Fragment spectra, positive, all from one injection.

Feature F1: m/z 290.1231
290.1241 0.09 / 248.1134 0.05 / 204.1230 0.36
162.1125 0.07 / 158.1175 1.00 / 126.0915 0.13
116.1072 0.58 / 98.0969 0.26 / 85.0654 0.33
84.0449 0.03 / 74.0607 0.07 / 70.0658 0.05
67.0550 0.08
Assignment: Ion C12H20NO7+, likely [M+H]+ of C12H19NO7; structure open. Collision energy 27.5.

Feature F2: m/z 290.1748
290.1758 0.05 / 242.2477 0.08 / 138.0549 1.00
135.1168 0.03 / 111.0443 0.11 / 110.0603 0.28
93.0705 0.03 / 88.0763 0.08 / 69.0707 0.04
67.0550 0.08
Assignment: The ion is C17H24NO3+. Collision energy 27.5.

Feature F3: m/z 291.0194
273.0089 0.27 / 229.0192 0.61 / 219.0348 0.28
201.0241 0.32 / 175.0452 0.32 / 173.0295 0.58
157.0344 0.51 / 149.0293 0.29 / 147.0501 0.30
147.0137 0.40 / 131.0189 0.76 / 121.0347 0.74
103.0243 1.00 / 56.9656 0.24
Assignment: Not annotated. Collision energy 27.5.

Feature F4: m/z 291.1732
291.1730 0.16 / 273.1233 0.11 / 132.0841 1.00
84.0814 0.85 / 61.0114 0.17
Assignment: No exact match. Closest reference: Met-Leu, CSCCC(N)C(=O)NC(CC(C)C)C(=O)O ([M+H]+ 263.1424), shifted by +28.0313 (+C2H4). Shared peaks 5, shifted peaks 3. Formula C13H26N2O3S, [M+H]+. The scaffold is a hypothesis. Collision energy 27.5.

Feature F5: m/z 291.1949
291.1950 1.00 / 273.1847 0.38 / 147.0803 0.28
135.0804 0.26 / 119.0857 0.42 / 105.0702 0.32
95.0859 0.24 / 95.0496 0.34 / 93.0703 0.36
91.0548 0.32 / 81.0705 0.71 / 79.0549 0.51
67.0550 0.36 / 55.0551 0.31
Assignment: The ion is C18H27O3+. Collision energy 27.5.

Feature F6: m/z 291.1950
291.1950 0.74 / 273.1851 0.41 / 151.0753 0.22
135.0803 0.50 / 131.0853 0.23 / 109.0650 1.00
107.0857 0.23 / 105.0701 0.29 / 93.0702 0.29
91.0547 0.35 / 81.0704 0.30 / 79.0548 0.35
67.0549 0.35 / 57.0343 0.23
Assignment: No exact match. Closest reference: FA 18:3;O2 ([M+H-H2O]+ 293.2111), shifted by -2.0157 (-H2). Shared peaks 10, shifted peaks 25. That gives C18H27O3+. The link is tentative. Collision energy 27.5.

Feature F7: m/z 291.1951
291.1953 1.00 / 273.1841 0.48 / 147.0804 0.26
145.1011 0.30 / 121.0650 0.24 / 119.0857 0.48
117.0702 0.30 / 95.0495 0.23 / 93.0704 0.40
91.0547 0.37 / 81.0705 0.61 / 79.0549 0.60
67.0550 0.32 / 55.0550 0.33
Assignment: Peaks explained: 119.0857 C9H11+, 93.0704 C7H9+, 81.0705 C6H9+, 79.0549 C6H7+. The ion is C18H27O3+. Collision energy 27.5.

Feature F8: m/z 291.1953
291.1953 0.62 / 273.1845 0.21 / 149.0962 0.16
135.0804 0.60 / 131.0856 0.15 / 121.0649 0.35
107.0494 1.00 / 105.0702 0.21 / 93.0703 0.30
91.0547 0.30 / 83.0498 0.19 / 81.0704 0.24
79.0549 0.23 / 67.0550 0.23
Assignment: Main product ions: 135.0804 C9H11O+, 107.0494 C7H7O+. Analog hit: FA 18:3;O2 | [M+H-H2O]+ | delta -2.0157 | -H2. 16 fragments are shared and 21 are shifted. That gives C18H27O3+. The scaffold is a hypothesis. Collision energy 27.5.

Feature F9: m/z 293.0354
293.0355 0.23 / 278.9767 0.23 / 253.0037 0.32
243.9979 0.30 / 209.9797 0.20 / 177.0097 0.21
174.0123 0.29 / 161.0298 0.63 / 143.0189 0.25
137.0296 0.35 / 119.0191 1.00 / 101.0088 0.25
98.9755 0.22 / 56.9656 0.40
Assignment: Not annotated. Collision energy 27.5.

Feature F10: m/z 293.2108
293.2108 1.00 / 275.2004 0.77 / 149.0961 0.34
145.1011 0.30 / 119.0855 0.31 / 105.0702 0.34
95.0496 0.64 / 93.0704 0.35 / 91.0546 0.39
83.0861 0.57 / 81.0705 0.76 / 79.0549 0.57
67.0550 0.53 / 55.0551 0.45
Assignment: The ion is C18H29O3+. Collision energy 27.5.

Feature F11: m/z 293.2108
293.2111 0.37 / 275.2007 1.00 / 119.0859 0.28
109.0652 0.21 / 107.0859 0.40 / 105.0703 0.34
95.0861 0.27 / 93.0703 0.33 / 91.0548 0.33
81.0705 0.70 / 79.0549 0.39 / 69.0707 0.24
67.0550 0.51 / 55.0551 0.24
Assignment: The ion is C18H29O3+. Class: Fatty Acyls. Collision energy 27.5.

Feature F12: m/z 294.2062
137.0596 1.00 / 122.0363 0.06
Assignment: The ion is C17H28NO3+. Collision energy 27.5.

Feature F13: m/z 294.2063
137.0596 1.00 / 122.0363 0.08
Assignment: The ion is C17H28NO3+. Collision energy 27.5.

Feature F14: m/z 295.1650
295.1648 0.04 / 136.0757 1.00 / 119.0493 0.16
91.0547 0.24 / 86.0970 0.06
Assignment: H-Tyr-Leu-OH, CC(C)CC(NC(=O)C(N)Cc1ccc(O)cc1)C(=O)O or a close isomer (C15H22N2O4, [M+H]+). Class: Carboxylic acids and derivatives. Collision energy 27.5.
Ranked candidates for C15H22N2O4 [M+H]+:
  H-Tyr-Leu-OH, CC(C)CC(NC(=O)C(N)Cc1ccc(O)cc1)C(=O)O: 40%
  H-Tyr-Ile-OH, CCC(C)C(NC(=O)C(N)Cc1ccc(O)cc1)C(=O)O: 9%
  other: 51%

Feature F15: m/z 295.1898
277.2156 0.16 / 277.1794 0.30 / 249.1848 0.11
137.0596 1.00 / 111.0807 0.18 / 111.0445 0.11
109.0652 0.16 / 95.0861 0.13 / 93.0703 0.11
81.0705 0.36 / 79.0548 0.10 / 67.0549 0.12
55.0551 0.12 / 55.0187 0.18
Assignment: Fragment formulas: 137.0596 C8H9O2+, 81.0705 C6H9+. The ion is C17H27O4+. Collision energy 27.5.

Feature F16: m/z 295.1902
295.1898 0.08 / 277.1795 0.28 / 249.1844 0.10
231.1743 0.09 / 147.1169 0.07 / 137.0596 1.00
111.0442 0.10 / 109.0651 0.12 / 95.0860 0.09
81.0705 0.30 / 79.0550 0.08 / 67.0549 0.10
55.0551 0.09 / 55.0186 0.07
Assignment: Fragments: 277.1795 C17H25O3+, 249.1844 C16H25O2+, 137.0596 C8H9O2+, 111.0442 C6H7O2+, 109.0651 C7H9O+, 81.0705 C6H9+. Ion C17H27O4+, likely [M+H]+ of C17H26O4; structure open. Collision energy 27.5.

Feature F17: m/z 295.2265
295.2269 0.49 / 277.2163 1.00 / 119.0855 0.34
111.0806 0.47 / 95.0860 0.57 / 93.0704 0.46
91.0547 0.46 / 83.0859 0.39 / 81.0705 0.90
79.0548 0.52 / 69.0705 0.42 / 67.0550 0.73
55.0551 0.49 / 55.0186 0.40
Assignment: The ion is C18H31O3+. Collision energy 27.5.

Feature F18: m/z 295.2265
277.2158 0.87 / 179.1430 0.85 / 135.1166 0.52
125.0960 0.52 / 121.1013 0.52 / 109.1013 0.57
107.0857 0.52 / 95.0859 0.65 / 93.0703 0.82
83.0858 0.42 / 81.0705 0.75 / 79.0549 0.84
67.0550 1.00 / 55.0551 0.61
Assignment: Ion C18H31O3+, likely [M+H]+ of C18H30O3; structure open. Collision energy 27.5.

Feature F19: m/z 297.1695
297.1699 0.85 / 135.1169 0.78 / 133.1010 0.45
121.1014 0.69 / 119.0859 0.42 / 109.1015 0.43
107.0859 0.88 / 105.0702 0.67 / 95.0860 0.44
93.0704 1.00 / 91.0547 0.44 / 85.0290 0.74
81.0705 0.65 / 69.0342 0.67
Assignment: Peaks explained: 107.0859 C8H11+, 93.0704 C7H9+. The ion is C16H25O5+. Collision energy 27.5.

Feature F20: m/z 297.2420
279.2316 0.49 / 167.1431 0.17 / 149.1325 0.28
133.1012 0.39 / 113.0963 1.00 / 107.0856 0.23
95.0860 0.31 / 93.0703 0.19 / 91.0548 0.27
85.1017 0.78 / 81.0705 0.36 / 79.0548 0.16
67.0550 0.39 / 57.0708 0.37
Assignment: Assigned ions: 279.2316 C18H31O2+, 133.1012 C10H13+, 113.0963 C7H13O+, 85.1017 C6H13+, 67.0550 C5H7+, 57.0708 C4H9+. The ion is C18H33O3+. Collision energy 27.5.

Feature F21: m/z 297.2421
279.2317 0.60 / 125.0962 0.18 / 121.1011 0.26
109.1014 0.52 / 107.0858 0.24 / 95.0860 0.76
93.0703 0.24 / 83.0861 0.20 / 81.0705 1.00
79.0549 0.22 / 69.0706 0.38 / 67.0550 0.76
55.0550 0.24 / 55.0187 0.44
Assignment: The ion is C18H33O3+. Collision energy 27.5.

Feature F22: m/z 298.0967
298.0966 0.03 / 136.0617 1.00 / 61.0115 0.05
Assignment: [M+H]+, C11H15N5O3S, CSCC1OC(n2cnc3c(N)ncnc32)C(O)C1O, 5'-methylthioadenosine [level 2]. Collision energy 27.5.

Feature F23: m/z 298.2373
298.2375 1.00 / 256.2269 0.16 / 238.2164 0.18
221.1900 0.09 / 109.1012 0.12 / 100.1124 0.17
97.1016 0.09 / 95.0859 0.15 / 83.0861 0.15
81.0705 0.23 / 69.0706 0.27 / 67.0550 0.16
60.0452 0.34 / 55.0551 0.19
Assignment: The ion is C17H32NO3+. Collision energy 27.5.

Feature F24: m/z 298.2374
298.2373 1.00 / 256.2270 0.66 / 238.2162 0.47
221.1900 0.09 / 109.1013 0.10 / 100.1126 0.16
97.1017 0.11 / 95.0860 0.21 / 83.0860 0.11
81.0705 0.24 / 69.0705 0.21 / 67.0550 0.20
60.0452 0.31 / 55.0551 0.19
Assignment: Fragments: 256.2270 C15H30NO2+, 238.2162 C15H28NO+. The ion is C17H32NO3+. Collision energy 27.5.

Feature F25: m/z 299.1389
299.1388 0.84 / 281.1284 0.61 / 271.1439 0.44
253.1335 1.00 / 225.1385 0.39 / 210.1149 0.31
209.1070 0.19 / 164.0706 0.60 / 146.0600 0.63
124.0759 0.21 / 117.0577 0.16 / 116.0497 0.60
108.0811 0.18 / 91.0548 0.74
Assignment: Assigned ions: 281.1284 C17H17N2O2+, 253.1335 C16H17N2O+, 146.0600 C9H8NO+, 91.0548 C7H7+. Ion C17H19N2O3+, likely [M+H]+ of C17H18N2O3; structure open. Collision energy 27.5.

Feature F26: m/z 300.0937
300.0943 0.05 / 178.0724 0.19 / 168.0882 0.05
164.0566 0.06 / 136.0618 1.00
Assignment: Ion C10H14N5O6+, likely [M+H]+ of C10H13N5O6; structure open. Collision energy 27.5.

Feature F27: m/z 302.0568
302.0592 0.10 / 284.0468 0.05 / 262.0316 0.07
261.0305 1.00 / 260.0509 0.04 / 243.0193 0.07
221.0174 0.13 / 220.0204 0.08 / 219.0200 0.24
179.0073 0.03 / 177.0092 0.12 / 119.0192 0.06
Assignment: Unassigned. Collision energy 27.5.

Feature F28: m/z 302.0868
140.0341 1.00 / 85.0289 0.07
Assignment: The ion is C12H16NO8+. Collision energy 27.5.

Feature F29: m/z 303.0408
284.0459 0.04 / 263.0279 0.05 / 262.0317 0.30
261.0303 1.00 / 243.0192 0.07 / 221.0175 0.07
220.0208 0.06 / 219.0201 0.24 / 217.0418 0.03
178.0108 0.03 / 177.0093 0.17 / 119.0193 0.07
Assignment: Unknown. Collision energy 27.5.

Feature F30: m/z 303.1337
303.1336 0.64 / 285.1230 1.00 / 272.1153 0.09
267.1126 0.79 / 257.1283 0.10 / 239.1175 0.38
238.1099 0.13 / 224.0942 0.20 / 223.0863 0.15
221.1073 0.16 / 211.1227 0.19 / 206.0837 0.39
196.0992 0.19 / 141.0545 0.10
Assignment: Fragments: 285.1230 C16H17N2O3+, 267.1126 C16H15N2O2+, 239.1175 C15H15N2O+. Ion C16H19N2O4+, likely [M+H]+ of C16H18N2O4; structure open. Collision energy 27.5.

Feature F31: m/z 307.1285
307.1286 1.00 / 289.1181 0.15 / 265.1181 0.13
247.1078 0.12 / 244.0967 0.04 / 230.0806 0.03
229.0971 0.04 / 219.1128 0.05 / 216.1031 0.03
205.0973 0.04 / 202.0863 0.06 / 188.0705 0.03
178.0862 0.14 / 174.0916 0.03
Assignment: The ion is C15H19N2O5+. Collision energy 27.5.

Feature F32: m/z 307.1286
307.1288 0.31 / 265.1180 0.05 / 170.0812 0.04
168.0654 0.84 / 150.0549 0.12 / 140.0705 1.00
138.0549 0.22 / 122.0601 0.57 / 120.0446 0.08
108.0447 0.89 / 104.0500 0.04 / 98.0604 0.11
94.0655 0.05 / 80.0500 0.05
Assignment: The ion is C15H19N2O5+. Collision energy 27.5.

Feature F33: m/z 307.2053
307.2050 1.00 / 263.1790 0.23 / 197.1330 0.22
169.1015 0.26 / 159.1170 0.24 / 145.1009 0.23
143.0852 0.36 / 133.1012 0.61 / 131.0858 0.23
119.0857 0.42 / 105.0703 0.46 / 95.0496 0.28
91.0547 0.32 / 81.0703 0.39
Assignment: Best ion formula, uncertain: C22H27O+. Collision energy 27.5.

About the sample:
Organism listed for the study: Opuntia dillenii
Instrument: Q Exactive
Data set: Reference metabolome of Opuntia dillenii, several tissues, redundant spectra removed
